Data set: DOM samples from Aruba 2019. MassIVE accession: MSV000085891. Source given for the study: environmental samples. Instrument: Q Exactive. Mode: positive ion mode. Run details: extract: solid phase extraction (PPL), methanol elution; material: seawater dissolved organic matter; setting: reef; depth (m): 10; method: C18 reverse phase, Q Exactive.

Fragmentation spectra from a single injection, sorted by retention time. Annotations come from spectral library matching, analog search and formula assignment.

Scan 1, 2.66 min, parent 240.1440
Mz 195.1229 | ab 100 | ann C8H19O5+ (CH3NO lost)
Mz 89.0603 | ab 97 | ann C4H9O2+
Mz 133.0860 | ab 55 | ann C6H13O3+
Mz 117.0549 | ab 31 | ann C5H9O3+
Mz 223.1180 | ab 26 | ann C9H19O6+ (NH3 lost)
Mz 177.1122 | ab 10 | ann C8H17O4+ (CH5NO2 lost)
Mz 103.0758 | ab 8 | ann C5H11O2+
Mz 151.0966 | ab 8 | ann C6H15O4+ (C3H7NO2 lost)
Mz 222.1118 | ab 7
Mz 205.1068 | ab 6 | ann C9H17O5+ (H2O + NH3 lost)
Mz 107.0707 | ab 6 | ann C4H11O3+
Mz 222.0763 | ab 6
Mz 204.1021 | ab 4
What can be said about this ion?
The ion is C9H22NO6+. Class: Carboxylic acids and derivatives.

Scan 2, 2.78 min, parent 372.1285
Mz 103.0394 | ab 100 | ann C4H7O3+
Mz 337.1287 | ab 72
Mz 337.0918 | ab 67 | ann C16H17O8+ (H2O + NH3 lost)
Mz 319.1180 | ab 64
Mz 146.0601 | ab 58
Mz 273.1124 | ab 52
Mz 291.1234 | ab 45
Mz 291.0867 | ab 41 | ann C15H15O6+ (CH7NO3 lost)
Mz 301.1074 | ab 40
Mz 355.0980 | ab 39
Mz 309.0976 | ab 34 | ann C15H17O7+ (CH5NO2 lost)
Mz 355.1412 | ab 34
Mz 292.1899 | ab 27
Mz 319.0820 | ab 26 | ann C16H15O7+ (2 H2O + NH3 lost)
Mz 231.1015 | ab 26 | ann C14H15O3+
Mz 245.0804 | ab 25 | ann C14H13O4+
Mz 354.1147 | ab 25
Mz 336.1089 | ab 24 | ann C16H18NO7+ (2 H2O lost)
Mz 227.1069 | ab 24 | ann C15H15O2+
Mz 245.1172 | ab 24 | ann C15H17O3+
Mz 217.0862 | ab 23 | ann C13H13O3+
Mz 273.0766 | ab 22 | ann C15H13O5+ (CH9NO4 lost)
Mz 263.0902 | ab 21
Mz 309.1346 | ab 20
Mz 89.0604 | ab 19 | ann C4H9O2+
Mz 229.1230 | ab 17 | ann C15H17O2+
Mz 308.1146 | ab 17
Mz 87.0444 | ab 16 | ann C4H7O2+
Mz 157.1015 | ab 16 | ann C12H13+
Mz 259.0968 | ab 16 | ann C15H15O4+
Mz 147.0654 | ab 16
Mz 354.1551 | ab 15
Mz 213.0909 | ab 14 | ann C14H13O2+
Mz 175.0756 | ab 14 | ann C11H11O2+
Mz 201.0910 | ab 14 | ann C13H13O2+
Mz 203.1072 | ab 14 | ann C13H15O2+
Identity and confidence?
The ion is C16H22NO9+.

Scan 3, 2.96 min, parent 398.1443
Mz 363.1089 | ab 100 | ann C18H19O8+ (H2O + NH3 lost)
Mz 381.1159 | ab 83
Mz 380.1351 | ab 61 | ann C18H22NO8+ (H2O lost)
Mz 317.1029 | ab 52 | ann C17H17O6+ (CH7NO3 lost)
Mz 363.1455 | ab 50
Mz 345.1331 | ab 48
Mz 345.0998 | ab 42
Mz 335.1145 | ab 39
Mz 317.1384 | ab 35
Mz 271.0970 | ab 32 | ann C16H15O4+
Mz 362.1230 | ab 31
Mz 299.1277 | ab 31
Mz 381.1593 | ab 31
Mz 299.0911 | ab 29 | ann C17H15O5+ (CH9NO4 lost)
Mz 334.1311 | ab 29
Mz 227.1070 | ab 23 | ann C15H15O2+
Mz 327.1223 | ab 22
Mz 243.1022 | ab 22 | ann C15H15O3+
Mz 289.1075 | ab 20 | ann C16H17O5+
Mz 271.1330 | ab 19 | ann C17H19O3+
Mz 273.1127 | ab 18 | ann C16H17O4+
Mz 130.1590 | ab 18
Mz 201.0913 | ab 17 | ann C13H13O2+
Mz 229.0854 | ab 16 | ann C14H13O3+
Mz 211.1118 | ab 16 | ann C15H15O+
Mz 316.1221 | ab 16
Mz 225.0913 | ab 16 | ann C15H13O2+
Mz 255.1379 | ab 16 | ann C17H19O2+
Mz 213.0907 | ab 15 | ann C14H13O2+
Mz 281.1167 | ab 15
Mz 335.1513 | ab 15
Mz 229.1228 | ab 15 | ann C15H17O2+
Mz 255.1006 | ab 15
Mz 199.1117 | ab 14 | ann C14H15O+
Mz 159.0799 | ab 14 | ann C11H11O+
Mz 95.0498 | ab 14 | ann C6H7O+
Annotation?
The ion is C18H24NO9+.

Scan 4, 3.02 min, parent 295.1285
Mz 120.0810 | ab 100 | ann C8H10N+
Mz 166.0863 | ab 54 | ann C9H12NO2+
Mz 150.0775 | ab 26
Mz 295.1288 | ab 23 | ann C14H19N2O5+ (precursor)
Mz 84.0450 | ab 18 | ann C4H6NO+
Mz 232.0968 | ab 12 | ann C13H14NO3+ (CH5NO2 lost)
Mz 277.1178 | ab 10
Mz 278.1025 | ab 10 | ann C14H16NO5+ (NH3 lost)
Mz 277.1544 | ab 9
Mz 186.0913 | ab 8 | ann C12H12NO+
Mz 136.0759 | ab 7
Mz 130.0500 | ab 6 | ann C5H8NO3+
Mz 161.1076 | ab 6
Mz 250.1432 | ab 6
Mz 131.0493 | ab 5 | ann C9H7O+
Mz 124.0760 | ab 4
Identity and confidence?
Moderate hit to Glutamylphenylalanine, NC(CCC(=O)NC(Cc1ccccc1)C(=O)O)C(=O)O; C14H18N2O5 as [M+H]+. The formula is firmer than the structure.

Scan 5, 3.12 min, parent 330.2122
Mz 87.0447 | ab 100 | ann C4H7O2+
Mz 175.0967 | ab 27 | ann C8H15O4+
Mz 295.1211 | ab 17
Mz 277.1103 | ab 11
Mz 313.1323 | ab 10
Mz 330.2084 | ab 9
Mz 249.1122 | ab 9
Mz 295.0845 | ab 8
Mz 131.0705 | ab 8 | ann C6H11O3+
Mz 231.1016 | ab 7
Mz 89.0603 | ab 7 | ann C4H9O2+
Mz 263.1490 | ab 6 | ann C12H23O6+ (CH9NO2 lost)
Mz 267.0891 | ab 6
Mz 249.0756 | ab 5
Mz 259.0991 | ab 4
Mz 203.1071 | ab 4
Which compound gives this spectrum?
The ion is C13H32NO8+. This ion alone may not settle the call.

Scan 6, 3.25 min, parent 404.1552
Mz 87.0446 | ab 100 | ann C4H7O2+
Mz 351.1072 | ab 50 | ann C17H19O8+ (2 H2O + NH3 lost)
Mz 369.1165 | ab 47
Mz 323.1124 | ab 46 | ann C16H19O7+ (CH7NO3 lost)
Mz 305.1021 | ab 38 | ann C16H17O6+ (CH9NO4 lost)
Mz 351.1445 | ab 28
Mz 333.0965 | ab 25
Mz 277.1072 | ab 23 | ann C15H17O5+
Mz 333.1335 | ab 23
Mz 287.0916 | ab 21 | ann C16H15O5+
Mz 259.0966 | ab 19 | ann C15H15O4+
Mz 341.1232 | ab 18 | ann C16H21O8+ (CH5NO2 lost)
Mz 305.1384 | ab 18
Mz 89.0602 | ab 16 | ann C4H9O2+
Mz 369.1613 | ab 16
Mz 287.1275 | ab 15
Mz 263.0921 | ab 15 | ann C14H15O5+
Mz 261.1122 | ab 14 | ann C15H17O4+
Mz 231.1012 | ab 14 | ann C14H15O3+
Mz 291.0868 | ab 14 | ann C15H15O6+
Mz 113.0600 | ab 13 | ann C6H9O2+
Mz 131.0702 | ab 12 | ann C6H11O3+
Mz 215.1068 | ab 12 | ann C14H15O2+
Mz 217.0862 | ab 12 | ann C13H13O3+
Mz 309.0972 | ab 12 | ann C15H17O7+ (C2H9NO3 lost)
Mz 95.0496 | ab 12 | ann C6H7O+
Mz 323.1491 | ab 11
Mz 233.1159 | ab 11
Mz 315.1231 | ab 11
Mz 219.1022 | ab 11 | ann C13H15O3+
Mz 245.0808 | ab 11 | ann C14H13O4+
Mz 235.0962 | ab 11 | ann C13H15O4+
Mz 249.1129 | ab 10 | ann C14H17O4+
Mz 163.0751 | ab 10 | ann C10H11O2+
Mz 203.0699 | ab 10 | ann C12H11O3+
Mz 315.0865 | ab 10 | ann C17H15O6+ (H11NO4 lost)
Which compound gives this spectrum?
C17H26NO10+; most likely C17H22O10 as [M+NH4]+. No structure assigned.

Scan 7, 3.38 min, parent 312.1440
Mz 312.1465 | ab 100 | ann C15H22NO6+ (precursor)
Mz 294.1347 | ab 71 | ann C15H20NO5+ (H2O lost)
Mz 294.0978 | ab 52
Mz 99.0445 | ab 48 | ann C5H7O2+
Mz 295.1219 | ab 44
Mz 103.0395 | ab 42 | ann C4H7O3+
Mz 117.0549 | ab 42 | ann C5H9O3+
Mz 266.1390 | ab 42 | ann C14H20NO4+ (CH2O2 lost)
Mz 248.1277 | ab 35 | ann C14H18NO3+ (CH2O2 + H2O lost)
Mz 276.1244 | ab 33 | ann C15H18NO4+ (2 H2O lost)
Mz 248.0917 | ab 31 | ann C13H14NO4+ (C2H8O2 lost)
Mz 277.1090 | ab 30
Mz 276.0876 | ab 24
Mz 266.1040 | ab 21
Mz 220.0958 | ab 19
Mz 133.0860 | ab 19 | ann C6H13O3+
Mz 231.1017 | ab 18 | ann C14H15O3+ (CH7NO3 lost)
Mz 259.0954 | ab 17
Mz 87.0446 | ab 17 | ann C4H7O2+
Mz 163.0968 | ab 17 | ann C7H15O4+
Mz 206.1174 | ab 16 | ann C12H16NO2+
Mz 161.0965 | ab 16 | ann C11H13O+
Mz 124.0757 | ab 16 | ann C7H10NO+
Mz 249.1095 | ab 16
Mz 294.1719 | ab 15
Mz 89.0603 | ab 15 | ann C4H9O2+
Mz 209.1015 | ab 15 | ann C8H17O6+
Mz 203.1062 | ab 14 | ann C13H15O2+
Mz 189.0906 | ab 14 | ann C12H13O2+
Mz 204.1026 | ab 14 | ann C12H14NO2+
Mz 138.0917 | ab 13 | ann C8H12NO+
Mz 230.1189 | ab 13 | ann C14H16NO2+ (CH6O4 lost)
Mz 133.1015 | ab 13 | ann C10H13+
Mz 234.1135 | ab 13 | ann C13H16NO3+ (C2H6O3 lost)
Mz 187.1123 | ab 13 | ann C13H15O+
Mz 159.1168 | ab 13 | ann C12H15+
What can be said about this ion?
The ion is C15H22NO6+.

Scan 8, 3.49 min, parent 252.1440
Mz 217.1070 | ab 100 | ann C10H17O5+ (H2O + NH3 lost)
Mz 173.0808 | ab 84 | ann C8H13O4+ (C2H9NO2 lost)
Mz 155.0702 | ab 37 | ann C8H11O3+ (C2H11NO3 lost)
Mz 111.0443 | ab 33 | ann C6H7O2+
Mz 129.0547 | ab 18 | ann C6H9O3+
Mz 101.0601 | ab 18 | ann C5H9O2+
Mz 199.0964 | ab 7 | ann C10H15O4+ (2 H2O + NH3 lost)
Mz 147.0651 | ab 7 | ann C6H11O4+
Mz 83.0497 | ab 6 | ann C5H7O+
Mz 89.0602 | ab 5 | ann C4H9O2+
Mz 107.0706 | ab 4 | ann C4H11O3+
Best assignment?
The ion is C10H22NO6+.

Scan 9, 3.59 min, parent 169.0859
Mz 111.0444 | ab 100 | ann C6H7O2+ (C3H6O lost)
Mz 123.0806 | ab 94 | ann C8H11O+ (CH2O2 lost)
Mz 169.0860 | ab 75 | ann C9H13O3+ (precursor)
Mz 109.0651 | ab 63 | ann C7H9O+ (C2H4O2 lost)
Mz 127.0755 | ab 59 | ann C7H11O2+ (C2H2O lost)
Mz 151.0754 | ab 41 | ann C9H11O2+ (H2O lost)
Mz 95.0860 | ab 25 | ann C7H11+ (C2H2O3 lost)
Mz 81.0705 | ab 23 | ann C6H9+ (C3H4O3 lost)
Mz 99.0809 | ab 16 | ann C6H11O+ (C3H2O2 lost)
Mz 85.0654 | ab 12 | ann C5H9O+ (C4H4O2 lost)
Mz 141.0910 | ab 11 | ann C8H13O2+ (CO lost)
Mz 79.0549 | ab 8 | ann C6H7+ (C3H6O3 lost)
Mz 99.0445 | ab 8 | ann C5H7O2+ (C4H6O lost)
Mz 105.0702 | ab 7 | ann C8H9+ (CH2O2 + H2O lost)
Mz 109.1016 | ab 7
Mz 124.1123 | ab 6
Mz 151.1118 | ab 6
Mz 95.0497 | ab 5 | ann C6H7O+ (C3H6O2 lost)
Mz 107.0859 | ab 5 | ann C8H11+ (CH2O3 lost)
Mz 125.1076 | ab 5
Mz 125.0598 | ab 4 | ann C7H9O2+ (C2H4O lost)
Mz 83.0498 | ab 4 | ann C5H7O+ (C4H6O2 lost)
What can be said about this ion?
C9H13O3+; most likely C9H12O3 as [M+H]+. No structure assigned.
Possible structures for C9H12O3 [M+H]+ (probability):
- 3-methyl-2-(3-oxobutyl)-2H-furan-5-one, CC(=O)CCC1OC(=O)C=C1C, p=0.22
- 3,5-dimethyl-5-(2-oxopropyl)furan-2-one, CC(=O)CC1(C)C=C(C)C(=O)O1, p=0.04
- 8-oxaspiro[4.5]decane-7,9-dione, O=C1CC2(CCCC2)CC(=O)O1, p=0.03
- other, p=0.71

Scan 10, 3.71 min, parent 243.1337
Mz 86.0970 | ab 100 | ann C5H12N+
Mz 84.0450 | ab 71 | ann C4H6NO+
Mz 132.1020 | ab 65 | ann C6H14NO2+
Mz 197.1285 | ab 57 | ann C10H17N2O2+ (CH2O2 lost)
Mz 243.1345 | ab 12 | ann C11H19N2O4+ (precursor)
Mz 129.0659 | ab 9 | ann C5H9N2O2+
Mz 141.0658 | ab 7
Annotation?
Level 3: related to the [M+H]+ ion of Pyroglutamylvaline, CC(C)C(NC(=O)C1CCC(=O)N1)C(=O)O, with +CH2 (+14.0157 Da). Likely C11H18N2O4, observed as [M+H]+. Most simply one more CH2 (methylated form or homolog), position undetermined. The link is tentative.

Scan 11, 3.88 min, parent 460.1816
Mz 103.0394 | ab 100 | ann C4H7O3+
Mz 407.1320 | ab 44
Mz 89.0602 | ab 39 | ann C4H9O2+
Mz 133.0860 | ab 35 | ann C6H13O3+
Mz 361.1283 | ab 33 | ann C19H21O7+ (CH9NO4 lost)
Mz 379.1389 | ab 31 | ann C19H23O8+ (CH7NO3 lost)
Mz 425.1456 | ab 30 | ann C20H25O10+ (H2O + NH3 lost)
Mz 389.1177 | ab 23
Mz 87.0447 | ab 20 | ann C4H7O2+
Mz 333.1333 | ab 20 | ann C18H21O6+
Mz 343.1178 | ab 17 | ann C19H19O6+
Mz 315.1236 | ab 16 | ann C18H19O5+
Mz 397.1525 | ab 15
Mz 389.1677 | ab 15 | ann C17H27NO9+•
Mz 361.1655 | ab 10
Mz 147.0657 | ab 10 | ann C6H11O4+
Mz 443.1513 | ab 10
Mz 407.1728 | ab 10
Mz 241.1227 | ab 10 | ann C16H17O2+
Mz 317.1384 | ab 10 | ann C18H21O5+
Mz 287.1287 | ab 9 | ann C17H19O4+
Mz 301.1066 | ab 9
Mz 319.1179 | ab 9 | ann C17H19O6+
Mz 365.1230 | ab 9 | ann C18H21O8+ (C2H9NO3 lost)
Mz 415.2548 | ab 9
Mz 173.0961 | ab 9 | ann C12H13O+
Mz 217.0866 | ab 8 | ann C13H13O3+
Mz 299.1285 | ab 8 | ann C18H19O4+
Mz 271.1327 | ab 8 | ann C17H19O3+
Mz 371.1119 | ab 8
Mz 269.1177 | ab 8 | ann C17H17O3+
Mz 361.0907 | ab 8
Mz 231.1018 | ab 8 | ann C14H15O3+
Mz 345.1326 | ab 8
Mz 343.1540 | ab 8
Mz 257.1173 | ab 8
What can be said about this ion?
C20H30NO11+; most likely C20H26O11 as [M+NH4]+. No structure assigned.
Possible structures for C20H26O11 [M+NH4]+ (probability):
- Yadanziolide B, CC1=CC(=O)C(O)C2(C)C1C(O)C1OC(=O)C(O)C3(O)C4(CO)OCC13C2C(O)C4O, p=0.09
- Pasakbumin D, CC1=CC(=O)C(O)C2(C)C1CC1OC(=O)C(O)C3(O)C(O)(CO)C(O)C4(O)OCC13C42, p=0.05
- other, p=0.86

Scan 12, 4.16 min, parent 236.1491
Mz 147.0652 | ab 100 | ann C6H11O4+ (C4H11NO lost)
Mz 129.0548 | ab 93 | ann C6H9O3+
Mz 111.0444 | ab 56 | ann C6H7O2+
Mz 101.0601 | ab 48 | ann C5H9O2+
Mz 83.0497 | ab 7 | ann C5H7O+
Best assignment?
The ion is C10H22NO5+.

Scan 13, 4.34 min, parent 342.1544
Mz 307.1180 | ab 100 | ann C16H19O6+ (H2O + NH3 lost)
Mz 325.1281 | ab 89 | ann C16H21O7+ (NH3 lost)
Mz 261.1127 | ab 64 | ann C15H17O4+ (CH7NO3 lost)
Mz 289.1074 | ab 55 | ann C16H17O5+ (2 H2O + NH3 lost)
Mz 279.1228 | ab 48 | ann C15H19O5+ (CH5NO2 lost)
Mz 307.1543 | ab 37
Mz 133.0860 | ab 36 | ann C6H13O3+
Mz 289.1440 | ab 31
Mz 243.1021 | ab 27 | ann C15H15O3+ (CH9NO4 lost)
Mz 325.2211 | ab 27
Mz 342.1581 | ab 27 | ann C16H24NO7+ (precursor)
Mz 215.1067 | ab 26 | ann C14H15O2+
Mz 233.1174 | ab 25 | ann C14H17O3+
Mz 217.1224 | ab 24 | ann C14H17O2+
Mz 324.1454 | ab 23 | ann C16H22NO6+ (H2O lost)
Mz 75.0447 | ab 23 | ann C3H7O2+
Mz 306.1361 | ab 20
Mz 115.0757 | ab 19 | ann C6H11O2+
Mz 219.1016 | ab 18 | ann C13H15O3+
Mz 201.0910 | ab 18 | ann C13H13O2+
Mz 243.1379 | ab 17
Mz 261.1484 | ab 17
Mz 191.1082 | ab 17
Mz 325.1638 | ab 16
Mz 247.0963 | ab 16 | ann C14H15O4+ (C2H9NO3 lost)
Mz 191.1269 | ab 16
Mz 171.1167 | ab 16 | ann C13H15+
Mz 271.1289 | ab 15
Mz 245.1174 | ab 15 | ann C15H17O3+ (CH7NO4 lost)
Mz 199.1114 | ab 14 | ann C14H15O+
Mz 173.1177 | ab 14 | ann C9H17O3+
Mz 145.1008 | ab 14 | ann C11H13+
Mz 271.1003 | ab 14
Mz 113.0601 | ab 14 | ann C6H9O2+
Mz 161.0959 | ab 13 | ann C11H13O+
Mz 97.0654 | ab 12 | ann C6H9O+
Annotation?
The ion is C16H24NO7+.

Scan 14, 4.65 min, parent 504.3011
Mz 89.0603 | ab 100 | ann C4H9O2+
Mz 133.0860 | ab 69 | ann C6H13O3+
Mz 177.1122 | ab 15 | ann C8H17O4+
Mz 459.2812 | ab 10 | ann C20H43O11+ (CH3NO lost)
Mz 205.1071 | ab 10 | ann C9H17O5+
Mz 87.0447 | ab 8 | ann C4H7O2+
Mz 433.1414 | ab 6
Mz 405.1529 | ab 5
Mz 423.1641 | ab 5
Mz 117.0549 | ab 4 | ann C5H9O3+
Which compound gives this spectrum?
C21H46NO12+; most likely C21H42O12 as [M+NH4]+. No structure assigned. Class: Carboxylic acids and derivatives.
Possible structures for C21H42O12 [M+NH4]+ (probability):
- O=C(O)CCOCCOCCOCCOCCOCCOCCOCCOCCOCCO, p=0.14
- COC(=O)COCCOCCOCCOCCOCCOCCOCCOCCOCCO, p=0.07
- other, p=0.79

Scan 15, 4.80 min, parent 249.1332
Mz 111.0444 | ab 100 | ann C6H7O2+
Mz 115.0757 | ab 78 | ann C6H11O2+
Mz 129.0548 | ab 63 | ann C6H9O3+
Mz 143.0703 | ab 56 | ann C7H11O3+
Mz 155.0702 | ab 53 | ann C8H11O3+ (C3H10O3 lost)
Mz 87.0446 | ab 52 | ann C4H7O2+
Mz 161.0810 | ab 50 | ann C7H13O4+ (C4H8O2 lost)
Mz 217.1076 | ab 50 | ann C10H17O5+ (CH4O lost)
Mz 187.0968 | ab 49 | ann C9H15O4+ (C2H6O2 lost)
Mz 173.0811 | ab 40 | ann C8H13O4+ (C3H8O2 lost)
Mz 83.0497 | ab 23 | ann C5H7O+
Mz 126.0915 | ab 21
Mz 97.0652 | ab 19 | ann C6H9O+
Mz 124.0760 | ab 18
Mz 203.1059 | ab 15
Mz 231.1388 | ab 11
Mz 119.0857 | ab 10 | ann C9H11+
Mz 189.0913 | ab 10
Mz 189.1268 | ab 9
Mz 231.1028 | ab 9
Mz 145.1011 | ab 8
Mz 175.1115 | ab 8
Mz 161.0963 | ab 7
Mz 133.1010 | ab 7 | ann C10H13+
Mz 231.0640 | ab 7
Mz 105.0703 | ab 7 | ann C8H9+
Mz 157.1015 | ab 7
Mz 159.1171 | ab 6
Mz 95.0497 | ab 6 | ann C6H7O+
Mz 203.1433 | ab 6
Mz 107.0861 | ab 6 | ann C8H11+
Mz 101.0603 | ab 6 | ann C5H9O2+
Mz 109.0651 | ab 6 | ann C7H9O+
Mz 147.0806 | ab 6 | ann C10H11O+
Mz 185.1330 | ab 6
Mz 204.1024 | ab 6
Which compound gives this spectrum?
C11H21O6+; most likely C11H20O6 as [M+H]+. No structure assigned.
Possible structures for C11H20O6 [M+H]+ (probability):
- 6-O-[2-(2-hydroxyethoxy)ethyl] 1-O-methyl hexanedioate, COC(=O)CCCCC(=O)OCCOCCO (in silico), p=0.13
- O=C(O)CCCCCC(=O)OCCOCCO (in silico), p=0.04
- other, p=0.83

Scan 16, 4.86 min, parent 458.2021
Mz 405.1546 | ab 100 | ann C21H25O8+ (2 H2O + NH3 lost)
Mz 423.1677 | ab 81
Mz 377.1614 | ab 81
Mz 359.1489 | ab 65 | ann C20H23O6+ (CH9NO4 lost)
Mz 387.1401 | ab 52
Mz 341.1387 | ab 46 | ann C20H21O5+
Mz 313.1438 | ab 44 | ann C19H21O4+
Mz 331.1542 | ab 40 | ann C19H23O5+
Mz 441.1863 | ab 32
Mz 395.1754 | ab 30
Mz 377.1161 | ab 30
Mz 387.1899 | ab 27 | ann C18H29NO8+•
Mz 267.1385 | ab 26 | ann C18H19O2+
Mz 345.1335 | ab 25 | ann C19H21O6+
Mz 299.1273 | ab 25
Mz 359.1865 | ab 25
Mz 271.1335 | ab 23
Mz 315.1592 | ab 23 | ann C19H23O4+
Mz 317.1388 | ab 23 | ann C18H21O5+
Mz 423.1199 | ab 23
Mz 285.1489 | ab 22 | ann C18H21O3+
Mz 123.0808 | ab 22 | ann C8H11O+
Mz 157.1016 | ab 22 | ann C12H13+
Mz 363.1418 | ab 22
Mz 229.1228 | ab 21 | ann C15H17O2+
Mz 405.1146 | ab 21
Mz 297.1499 | ab 21 | ann C19H21O3+
Mz 109.0652 | ab 20 | ann C7H9O+
Mz 295.1325 | ab 20 | ann C19H19O3+
Mz 135.0807 | ab 20 | ann C9H11O+
Mz 361.1658 | ab 20 | ann C20H25O6+ (CH7NO4 lost)
Mz 369.1328 | ab 19
Mz 341.1759 | ab 19
Mz 111.0444 | ab 19 | ann C6H7O2+
Mz 303.1235 | ab 19
Mz 313.1060 | ab 19
What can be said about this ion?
The ion is C21H32NO10+.

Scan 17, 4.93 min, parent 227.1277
Mz 227.1274 | ab 100 | ann C12H19O4+ (precursor)
Mz 125.0962 | ab 45 | ann C8H13O+
Mz 97.1016 | ab 34 | ann C7H13+
Mz 189.1122 | ab 18 | ann C9H17O4+ (C3H2 lost)
Mz 107.0859 | ab 17 | ann C8H11+
Mz 100.1125 | ab 14
Mz 137.1325 | ab 11 | ann C10H17+ (C2H2O4 lost)
Mz 123.0806 | ab 11 | ann C8H11O+
Mz 81.0705 | ab 11 | ann C6H9+
Mz 109.1014 | ab 10 | ann C8H13+
Mz 135.0804 | ab 10 | ann C9H11O+ (C3H8O3 lost)
Mz 93.0704 | ab 10 | ann C7H9+
Mz 171.1018 | ab 10 | ann C9H15O3+ (C3H4O lost)
Mz 163.1115 | ab 10 | ann C11H15O+ (CH2O2 + H2O lost)
Mz 79.0548 | ab 10 | ann C6H7+
Mz 121.1013 | ab 9 | ann C9H13+
Mz 209.1163 | ab 9
Mz 181.1223 | ab 8 | ann C11H17O2+ (CH2O2 lost)
Mz 149.0962 | ab 8 | ann C10H13O+ (C2H6O3 lost)
Mz 191.1064 | ab 8 | ann C12H15O2+ (2 H2O lost)
Mz 109.0652 | ab 8 | ann C7H9O+
Mz 83.0859 | ab 8 | ann C6H11+
Mz 199.1806 | ab 7
Mz 153.0911 | ab 7 | ann C9H13O2+ (C3H6O2 lost)
Mz 95.0860 | ab 6 | ann C7H11+
Mz 119.0859 | ab 6 | ann C9H11+
Mz 167.1071 | ab 6 | ann C10H15O2+ (C2H4O2 lost)
Mz 167.0704 | ab 5 | ann C9H11O3+ (C3H8O lost)
Mz 95.0496 | ab 5 | ann C6H7O+
Mz 145.1008 | ab 5 | ann C11H13+ (CH6O4 lost)
Mz 135.1168 | ab 4 | ann C10H15+ (C2H4O4 lost)
Mz 99.0443 | ab 4 | ann C5H7O2+
Mz 91.0546 | ab 4 | ann C7H7+
Mz 111.0805 | ab 4 | ann C7H11O+
Mz 117.0700 | ab 4 | ann C9H9+
Mz 181.0855 | ab 4 | ann C10H13O3+ (C2H6O lost)
Which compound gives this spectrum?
The ion is C12H19O4+.

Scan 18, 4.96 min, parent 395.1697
Mz 395.1690 | ab 100 | ann C20H27O8+ (precursor)
Mz 377.1600 | ab 53 | ann C20H25O7+ (H2O lost)
Mz 359.1499 | ab 52 | ann C20H23O6+ (2 H2O lost)
Mz 331.1549 | ab 46 | ann C19H23O5+ (CH2O2 + H2O lost)
Mz 313.1446 | ab 36 | ann C19H21O4+ (CH6O4 lost)
Mz 271.1336 | ab 28 | ann C17H19O3+
Mz 341.1385 | ab 28 | ann C20H21O5+ (3 H2O lost)
Mz 285.1490 | ab 26 | ann C18H21O3+
Mz 378.1580 | ab 24
Mz 360.1476 | ab 22
Mz 225.1278 | ab 21 | ann C16H17O+
Mz 267.1382 | ab 20 | ann C18H19O2+
Mz 215.1069 | ab 20 | ann C14H15O2+
Mz 253.1220 | ab 20 | ann C17H17O2+
Mz 349.1666 | ab 19
Mz 229.1229 | ab 19 | ann C15H17O2+
Mz 295.1328 | ab 19 | ann C19H19O3+
Mz 317.1394 | ab 19 | ann C18H21O5+ (C2H6O3 lost)
Mz 285.1132 | ab 18 | ann C17H17O4+
Mz 257.1173 | ab 18 | ann C16H17O3+
Mz 109.0651 | ab 18 | ann C7H9O+
Mz 131.0858 | ab 17 | ann C10H11+
Mz 173.0963 | ab 17 | ann C12H13O+
Mz 377.1217 | ab 16
Mz 331.1180 | ab 16 | ann C18H19O6+ (C2H8O2 lost)
Mz 157.1015 | ab 16 | ann C12H13+
Mz 119.0859 | ab 16 | ann C9H11+
Mz 243.1384 | ab 16 | ann C16H19O2+
Mz 203.1070 | ab 16 | ann C13H15O2+
Mz 211.1124 | ab 16 | ann C15H15O+
Mz 239.1437 | ab 16 | ann C17H19O+
Mz 147.0808 | ab 16 | ann C10H11O+
Mz 243.1021 | ab 15 | ann C15H15O3+
Mz 241.1229 | ab 15 | ann C16H17O2+
Mz 201.0916 | ab 15 | ann C13H13O2+
Mz 185.0965 | ab 15 | ann C13H13O+
What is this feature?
The ion is C20H27O8+.
